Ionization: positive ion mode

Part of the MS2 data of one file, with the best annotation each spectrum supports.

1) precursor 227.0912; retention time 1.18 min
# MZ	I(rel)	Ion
125.023	100	C6H5O3+
143.034	55	C6H7O4+ loss of C5H8O
127.039	49	C6H7O3+
109.028	35	C6H5O2+
55.018	18	C3H3O+
83.013	16	C4H3O2+
81.034	16	C5H5O+
105.070	15	C8H9+
158.953	15
97.028	14	C5H5O2+
167.003	14
139.009	14
83.049	13	C5H7O+
117.070	12	C9H9+
81.070	10	C6H9+
135.081	8	C9H11O+ loss of C2H4O4
123.080	7	C8H11O+
95.085	7	C7H11+
121.065	7	C8H9O+
109.065	7	C7H9O+
127.075	6	C7H11O2+
53.039	6	C4H5+
Annotation?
C11H15O5+; most likely C11H14O5 as [M+H]+. No structure assigned. (p = 0.94).
Ranked candidates for C11H14O5 [M+H]+: 0.18 Massarilactone B, CC=CC1OC2=C(C(=O)OC2C)C(O)C1O; 0.03 CC1(C)CC(=O)C2=C(O1)C1OC1C(O)C2O; 0.79 something else

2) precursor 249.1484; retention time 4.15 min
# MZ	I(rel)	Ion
81.070	100	C6H9+
105.070	70	C8H9+
107.049	65	C7H7O+
107.085	47	C8H11+
91.054	22	C7H7+
79.054	19	C6H7+
111.080	17	C7H11O+
119.086	14	C9H11+
133.065	14	C9H9O+
69.034	12	C4H5O+
69.070	11	C5H9+
117.070	10	C9H9+
245.723	10
93.033	9	C6H5O+
135.081	9	C9H11O+
51.081	9
161.097	8	C11H13O+ loss of C4H8O2
Best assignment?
C15H21O3+; most likely C15H20O3 as [M+H]+. No structure assigned. (p = 0.90).
Ranked candidates for C15H20O3 [M+H]+: 0.06 Rupestonic acid, C=C(C(=O)O)C1CCC(C)C2CC(=O)C(C)=C2C1; 0.04 2-oxoeremophila-1(10),11(13)-dien-12-oic acid, C=C(C(=O)O)C1CCC2=CC(=O)CC(C)C2(C)C1; 0.90 something else

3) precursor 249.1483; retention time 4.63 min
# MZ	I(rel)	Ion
249.148	100	C15H21O3+ precursor
111.080	65	C7H11O+
231.138	61	C15H19O2+ loss of H2O
185.132	46	C14H17+ loss of CH2O2 + H2O
177.127	40	C12H17O+ loss of C3H4O2
203.143	29	C14H19O+ loss of CH2O2
213.127	23	C15H17O+ loss of 2 H2O
177.091	21	C11H13O2+ loss of C4H8O
131.086	13	C10H11+
123.080	10	C8H11O+
157.101	10	C12H13+ loss of C3H8O3
97.065	10	C6H9O+
159.117	9	C12H15+ loss of C3H6O3
145.101	8	C11H13+
175.076	8	C11H11O2+ loss of C4H10O
189.127	7	C13H17O+ loss of C2H4O2
135.081	7	C9H11O+
143.085	7	C11H11+
119.085	7	C9H11+
121.064	6	C8H9O+
147.080	6	C10H11O+
175.112	6	C12H15O+ loss of C3H6O2
What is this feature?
C15H21O3+; most likely C15H20O3 as [M+H]+. No structure assigned. (p = 0.97).
Ranked candidates for C15H20O3 [M+H]+: 0.39 Pterodonoic acid, C=C(C(=O)O)C1CCC2(C)CCC(=O)C(C)=C2C1; 0.14 Rupestonic acid, C=C(C(=O)O)C1CCC(C)C2CC(=O)C(C)=C2C1; 0.03 2-oxoeremophila-1(10),11(13)-dien-12-oic acid, C=C(C(=O)O)C1CCC2=CC(=O)CC(C)C2(C)C1; 0.44 something else

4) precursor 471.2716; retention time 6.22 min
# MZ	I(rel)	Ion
299.258	100	C18H35O3+
155.010	15	C3H8O5P+
57.070	13	C4H9+
95.085	12	C7H11+
71.086	10	C5H11+
85.101	8	C6H13+
83.086	8	C6H11+
69.070	8	C5H9+
81.070	7	C6H9+
98.984	7	H4O4P+
109.101	7	C8H13+
173.021	5	C3H10O6P+
123.117	4	C9H15+
111.117	4	C8H15+
Identity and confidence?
Lipid LPG 15:0 (C21H43O9P, [M+H]+); chains and positions are not fixed. (p = 0.91)

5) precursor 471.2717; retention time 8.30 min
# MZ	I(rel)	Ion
299.258	100	C18H35O3+
155.010	17	C3H8O5P+
57.070	10	C4H9+
95.086	10	C7H11+
71.085	8	C5H11+
69.070	5	C5H9+
81.070	5	C6H9+
109.101	4	C8H13+
98.984	4	H4O4P+
Best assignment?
Lipid LPG 15:0 (C21H43O9P, [M+H]+); chains and positions are not fixed. (p = 0.94)
